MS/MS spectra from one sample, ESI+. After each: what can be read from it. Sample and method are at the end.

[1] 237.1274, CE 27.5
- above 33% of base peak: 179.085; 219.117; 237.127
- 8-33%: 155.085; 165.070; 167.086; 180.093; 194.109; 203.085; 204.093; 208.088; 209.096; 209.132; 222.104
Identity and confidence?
Assigned ions: 219.117 C17H15+, 179.085 C14H11+. Ion formula C17H17O+; adduct and structure open.

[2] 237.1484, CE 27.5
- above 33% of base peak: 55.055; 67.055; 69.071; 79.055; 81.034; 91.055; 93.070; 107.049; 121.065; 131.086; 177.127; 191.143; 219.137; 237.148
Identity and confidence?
Main product ions: 191.143 C13H19O+, 177.127 C12H17O+, 107.049 C7H7O+, 69.071 C5H9+. Ion formula C14H21O3+; adduct and structure open.

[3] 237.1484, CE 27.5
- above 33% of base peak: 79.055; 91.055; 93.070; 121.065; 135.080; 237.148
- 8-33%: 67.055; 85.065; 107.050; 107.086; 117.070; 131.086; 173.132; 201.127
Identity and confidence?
Main product ions: 135.080 C9H11O+, 131.086 C10H11+, 121.065 C8H9O+, 93.070 C7H9+, 91.055 C7H7+, 79.055 C6H7+. Ion formula C14H21O3+; adduct and structure open.

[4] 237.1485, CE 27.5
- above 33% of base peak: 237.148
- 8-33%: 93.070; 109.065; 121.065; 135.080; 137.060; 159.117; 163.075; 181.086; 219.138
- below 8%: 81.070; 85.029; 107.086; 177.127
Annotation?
Fragment formulas: 181.086 C10H13O3+, 159.117 C12H15+. C14H21O3+; most likely C14H20O3 as [M+H]+. No structure assigned.

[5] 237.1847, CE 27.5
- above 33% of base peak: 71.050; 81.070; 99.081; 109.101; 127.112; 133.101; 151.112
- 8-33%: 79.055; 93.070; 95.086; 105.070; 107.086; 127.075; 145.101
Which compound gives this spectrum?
Peaks explained: 151.112 C10H15O+, 99.081 C6H11O+, 81.070 C6H9+. Ion formula C15H25O2+; adduct and structure open.

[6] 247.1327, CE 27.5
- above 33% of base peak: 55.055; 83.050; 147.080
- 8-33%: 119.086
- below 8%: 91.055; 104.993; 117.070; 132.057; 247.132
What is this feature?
Assigned ions: 147.080 C10H11O+, 83.050 C5H7O+, 55.055 C4H7+. Ion formula C15H19O3+; adduct and structure open.
Candidates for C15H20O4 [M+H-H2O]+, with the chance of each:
- CC=C(C)C(=O)OCC(C)(O)c1ccc(C)cc1O, p=10%
- not listed, p=90%

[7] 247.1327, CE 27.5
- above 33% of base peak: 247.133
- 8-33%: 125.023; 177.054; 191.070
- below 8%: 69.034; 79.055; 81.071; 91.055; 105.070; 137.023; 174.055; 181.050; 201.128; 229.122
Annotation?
Fragments: 191.070 C11H11O3+, 177.054 C10H9O3+, 125.023 C6H5O3+. Ion formula C15H19O3+; adduct and structure open.

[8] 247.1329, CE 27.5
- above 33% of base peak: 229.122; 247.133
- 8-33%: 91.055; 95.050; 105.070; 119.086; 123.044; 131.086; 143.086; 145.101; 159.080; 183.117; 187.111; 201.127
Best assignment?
Main product ions: 229.122 C15H17O2+, 201.127 C14H17O+, 119.086 C9H11+. Ion formula C15H19O3+; adduct and structure open.
